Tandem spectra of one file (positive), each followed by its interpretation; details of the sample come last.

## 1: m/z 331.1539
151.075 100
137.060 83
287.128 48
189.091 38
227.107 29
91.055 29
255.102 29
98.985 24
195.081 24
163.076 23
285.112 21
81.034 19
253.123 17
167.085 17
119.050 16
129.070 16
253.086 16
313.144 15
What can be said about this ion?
Ion formula C19H23O5+; adduct and structure open. CE 27.5.

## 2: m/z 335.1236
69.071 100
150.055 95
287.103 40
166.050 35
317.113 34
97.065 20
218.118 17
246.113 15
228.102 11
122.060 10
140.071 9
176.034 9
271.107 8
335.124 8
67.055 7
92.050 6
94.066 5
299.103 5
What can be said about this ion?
Ion formula C16H19N2O6+; adduct and structure open. CE 27.5.

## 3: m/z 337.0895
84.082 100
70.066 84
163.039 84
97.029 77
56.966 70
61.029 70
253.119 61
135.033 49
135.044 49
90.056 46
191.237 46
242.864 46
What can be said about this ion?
Unknown. CE 27.5.

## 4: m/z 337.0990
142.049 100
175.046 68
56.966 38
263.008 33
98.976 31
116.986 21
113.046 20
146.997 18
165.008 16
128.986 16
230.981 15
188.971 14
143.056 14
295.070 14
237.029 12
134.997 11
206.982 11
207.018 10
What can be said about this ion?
Unknown. CE 27.5.

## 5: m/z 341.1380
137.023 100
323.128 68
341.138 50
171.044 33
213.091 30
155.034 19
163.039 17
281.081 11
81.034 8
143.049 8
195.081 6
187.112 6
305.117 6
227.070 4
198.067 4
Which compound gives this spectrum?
Likely formula C20H20O5 ([M+H]+, ion C20H21O5+). CE 27.5.

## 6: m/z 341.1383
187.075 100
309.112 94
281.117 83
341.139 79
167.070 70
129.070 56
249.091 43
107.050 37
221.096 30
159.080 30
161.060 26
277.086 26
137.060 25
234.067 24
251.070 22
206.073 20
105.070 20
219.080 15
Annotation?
Ion formula C20H21O5+; adduct and structure open. CE 27.5.

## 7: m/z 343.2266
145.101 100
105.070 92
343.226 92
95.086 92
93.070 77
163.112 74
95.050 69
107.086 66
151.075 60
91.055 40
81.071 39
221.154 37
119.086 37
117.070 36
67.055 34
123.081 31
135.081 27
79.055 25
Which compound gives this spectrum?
Ion formula C22H31O3+; adduct and structure open. CE 27.5.

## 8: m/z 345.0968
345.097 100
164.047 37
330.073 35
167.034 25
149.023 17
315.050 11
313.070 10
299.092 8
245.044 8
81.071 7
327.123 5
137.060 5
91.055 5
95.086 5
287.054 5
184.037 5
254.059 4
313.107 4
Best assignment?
Ion formula C18H17O7+; adduct and structure open. CE 27.5.

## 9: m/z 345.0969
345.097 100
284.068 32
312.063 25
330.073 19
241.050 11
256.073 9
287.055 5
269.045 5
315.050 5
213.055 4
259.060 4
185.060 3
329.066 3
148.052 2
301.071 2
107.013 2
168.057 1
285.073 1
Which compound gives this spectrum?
Likely formula C18H16O7 ([M+H]+, ion C18H17O7+). Class: Flavonoids. CE 27.5.
Possible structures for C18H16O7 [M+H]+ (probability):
- Cirsilineol, COc1cc(-c2cc(=O)c3c(O)c(OC)c(OC)cc3o2)ccc1O (0.50)
- Eupatorin, COc1ccc(-c2cc(=O)c3c(O)c(OC)c(OC)cc3o2)cc1O (0.31)
- other (0.19)

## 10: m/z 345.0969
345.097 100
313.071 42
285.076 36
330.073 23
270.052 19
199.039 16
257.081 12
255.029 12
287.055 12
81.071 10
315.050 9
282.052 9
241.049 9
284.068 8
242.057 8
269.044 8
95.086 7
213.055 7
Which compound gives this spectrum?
Ion formula C18H17O7+; adduct and structure open. CE 27.5.

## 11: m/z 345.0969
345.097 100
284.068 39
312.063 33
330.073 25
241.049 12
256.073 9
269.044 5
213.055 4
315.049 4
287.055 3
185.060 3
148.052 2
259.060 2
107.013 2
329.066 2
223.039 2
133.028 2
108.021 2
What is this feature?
Likely formula C18H16O7 ([M+H]+, ion C18H17O7+). Class: Flavonoids. CE 27.5.
Possible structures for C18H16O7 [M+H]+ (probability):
- Cirsilineol, COc1cc(-c2cc(=O)c3c(O)c(OC)c(OC)cc3o2)ccc1O (0.50)
- Eupatorin, COc1ccc(-c2cc(=O)c3c(O)c(OC)c(OC)cc3o2)cc1O (0.31)
- other (0.19)

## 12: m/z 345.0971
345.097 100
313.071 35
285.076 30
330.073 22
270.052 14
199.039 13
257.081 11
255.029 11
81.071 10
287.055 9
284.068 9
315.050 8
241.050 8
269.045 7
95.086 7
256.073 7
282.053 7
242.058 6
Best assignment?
Ion formula C18H17O7+; adduct and structure open. CE 27.5.

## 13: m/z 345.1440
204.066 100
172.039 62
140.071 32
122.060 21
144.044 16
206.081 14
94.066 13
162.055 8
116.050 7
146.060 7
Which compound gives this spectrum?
Formula C18H20N2O5 ([M+H]+), rings plus double bonds: 10. No structure assigned. CE 27.5.

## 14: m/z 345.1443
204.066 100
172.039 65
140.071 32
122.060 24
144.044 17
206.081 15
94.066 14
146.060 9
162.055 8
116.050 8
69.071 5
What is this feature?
Ion C18H21N2O5+; neutral C18H20N2O5, RDBE 10; structure open. CE 27.5.

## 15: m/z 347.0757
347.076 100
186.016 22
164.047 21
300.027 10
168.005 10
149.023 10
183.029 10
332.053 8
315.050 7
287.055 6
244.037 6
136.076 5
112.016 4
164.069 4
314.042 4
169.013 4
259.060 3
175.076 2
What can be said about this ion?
Ion formula C17H15O8+; adduct and structure open. CE 27.5.

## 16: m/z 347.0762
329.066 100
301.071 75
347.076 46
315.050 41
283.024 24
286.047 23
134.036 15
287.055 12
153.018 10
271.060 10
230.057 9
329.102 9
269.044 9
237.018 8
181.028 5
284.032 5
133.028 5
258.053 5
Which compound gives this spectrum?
Ion formula C17H15O8+; adduct and structure open. CE 27.5.

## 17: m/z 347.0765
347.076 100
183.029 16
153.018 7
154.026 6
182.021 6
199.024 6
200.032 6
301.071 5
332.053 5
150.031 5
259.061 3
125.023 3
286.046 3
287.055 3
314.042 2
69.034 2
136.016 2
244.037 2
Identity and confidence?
Ion formula C17H15O8+; adduct and structure open. CE 27.5.

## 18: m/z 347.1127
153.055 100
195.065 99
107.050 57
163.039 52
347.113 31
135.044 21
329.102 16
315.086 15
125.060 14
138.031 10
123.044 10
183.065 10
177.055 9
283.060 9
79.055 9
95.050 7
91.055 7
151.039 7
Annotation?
Likely formula C18H18O7 ([M+H]+, ion C18H19O7+). CE 27.5.
Possible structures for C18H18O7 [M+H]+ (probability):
- Amorphaquinone, COC1=C(OC)C(=O)C(C2COc3c(ccc(O)c3OC)C2)=CC1=O (0.21)
- COc1cc2c(cc1O)OCC(c1cc(OC)c3c(c1O)OCO3)C2 (0.04)
- COC1=CC(=O)C(C2COc3c(ccc(O)c3OC)C2)=C(OC)C1=O (0.03)
- other (0.72)

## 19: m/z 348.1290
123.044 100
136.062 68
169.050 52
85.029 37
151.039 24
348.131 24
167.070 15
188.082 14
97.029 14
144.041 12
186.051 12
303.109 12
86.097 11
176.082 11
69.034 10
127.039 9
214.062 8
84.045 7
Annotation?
Likely formula C14H18O9 ([M+NH4]+, ion C14H22NO9+). Class: Organooxygen compounds. CE 27.5.
Possible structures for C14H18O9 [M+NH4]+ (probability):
- O=C(O)Cc1ccc(O)cc1OC1OC(CO)C(O)C(O)C1O (0.44)
- Phenylacetic acid + 2O, O-Hex, O=C(O)Cc1cc(O)ccc1OC1OC(CO)C(O)C(O)C1O (0.17)
- O=C(O)Cc1ccc(O)c(OC2OC(CO)C(O)C(O)C2O)c1 (0.05)
- other (0.34)

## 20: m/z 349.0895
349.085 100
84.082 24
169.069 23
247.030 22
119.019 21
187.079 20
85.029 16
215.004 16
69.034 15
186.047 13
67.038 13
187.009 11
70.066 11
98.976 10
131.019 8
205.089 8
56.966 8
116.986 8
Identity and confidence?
No annotation. CE 27.5.

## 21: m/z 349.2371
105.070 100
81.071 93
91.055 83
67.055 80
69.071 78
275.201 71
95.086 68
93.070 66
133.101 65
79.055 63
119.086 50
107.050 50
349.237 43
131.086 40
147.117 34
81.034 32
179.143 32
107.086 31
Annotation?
Ion formula C21H33O4+; adduct and structure open. CE 27.5.
Possible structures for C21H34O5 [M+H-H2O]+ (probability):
- CCC=CCC1C(=O)C=CC1CCCCCCCC(=O)OCC(O)CO (0.38)
- other (0.62)

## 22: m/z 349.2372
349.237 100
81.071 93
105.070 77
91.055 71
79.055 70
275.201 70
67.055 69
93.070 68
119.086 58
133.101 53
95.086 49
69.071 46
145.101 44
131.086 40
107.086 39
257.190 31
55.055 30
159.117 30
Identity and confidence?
Ion formula C21H33O4+; adduct and structure open. CE 27.5.

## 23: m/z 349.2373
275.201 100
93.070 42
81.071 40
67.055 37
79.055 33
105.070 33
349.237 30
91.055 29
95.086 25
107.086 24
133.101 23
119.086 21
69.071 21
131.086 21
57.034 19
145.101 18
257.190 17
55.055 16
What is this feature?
Ion formula C21H33O4+; adduct and structure open. CE 27.5.
Possible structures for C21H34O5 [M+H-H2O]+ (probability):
- CCC=CCC1C(=O)C=CC1CCCCCCCC(=O)OCC(O)CO (0.38)
- other (0.62)

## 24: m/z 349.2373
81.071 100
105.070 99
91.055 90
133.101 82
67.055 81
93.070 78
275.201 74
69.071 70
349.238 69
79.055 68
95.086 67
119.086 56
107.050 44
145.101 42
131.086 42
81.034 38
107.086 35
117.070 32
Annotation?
Ion formula C21H33O4+; adduct and structure open. CE 27.5.
Possible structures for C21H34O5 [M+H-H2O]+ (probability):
- CCC=CCC1C(=O)C=CC1CCCCCCCC(=O)OCC(O)CO (0.38)
- other (0.62)

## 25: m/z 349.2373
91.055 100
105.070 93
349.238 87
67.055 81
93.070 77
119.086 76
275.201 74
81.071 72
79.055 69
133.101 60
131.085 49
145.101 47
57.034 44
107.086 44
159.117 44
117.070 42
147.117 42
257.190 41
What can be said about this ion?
Ion formula C21H33O4+; adduct and structure open. CE 27.5.
Possible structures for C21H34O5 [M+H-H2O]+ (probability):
- CCC=CCC1C(=O)C=CC1CCCCCCCC(=O)OCC(O)CO (0.38)
- other (0.62)

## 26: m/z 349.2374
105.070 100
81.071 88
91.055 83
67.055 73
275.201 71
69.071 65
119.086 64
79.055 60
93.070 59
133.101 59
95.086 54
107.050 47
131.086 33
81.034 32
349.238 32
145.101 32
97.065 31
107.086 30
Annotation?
Ion formula C21H33O4+; adduct and structure open. CE 27.5.
Possible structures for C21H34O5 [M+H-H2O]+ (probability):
- CCC=CCC1C(=O)C=CC1CCCCCCCC(=O)OCC(O)CO (0.38)
- other (0.62)

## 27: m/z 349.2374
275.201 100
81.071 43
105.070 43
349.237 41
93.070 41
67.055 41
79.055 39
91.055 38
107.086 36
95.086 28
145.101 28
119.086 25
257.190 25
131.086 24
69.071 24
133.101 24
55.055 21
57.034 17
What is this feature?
Ion formula C21H33O4+; adduct and structure open. CE 27.5.
Possible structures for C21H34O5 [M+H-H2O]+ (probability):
- CCC=CCC1C(=O)C=CC1CCCCCCCC(=O)OCC(O)CO (0.38)
- other (0.62)

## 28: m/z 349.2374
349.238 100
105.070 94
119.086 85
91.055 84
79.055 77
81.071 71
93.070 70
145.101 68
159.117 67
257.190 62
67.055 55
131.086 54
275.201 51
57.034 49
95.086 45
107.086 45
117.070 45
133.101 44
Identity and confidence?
Ion formula C21H33O4+; adduct and structure open. CE 27.5.

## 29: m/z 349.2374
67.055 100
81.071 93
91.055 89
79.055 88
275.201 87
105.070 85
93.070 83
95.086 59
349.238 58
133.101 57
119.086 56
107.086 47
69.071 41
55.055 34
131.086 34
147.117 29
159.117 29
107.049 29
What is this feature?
Ion formula C21H33O4+; adduct and structure open. CE 27.5.
Possible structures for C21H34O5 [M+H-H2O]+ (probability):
- CCC=CCC1C(=O)C=CC1CCCCCCCC(=O)OCC(O)CO (0.38)
- other (0.62)

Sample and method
Organism listed for the study: Wisteria sinensis
MS platform: Q Exactive
Study: Reference metabolome of Wisteria sinensis, several tissues, redundant spectra removed
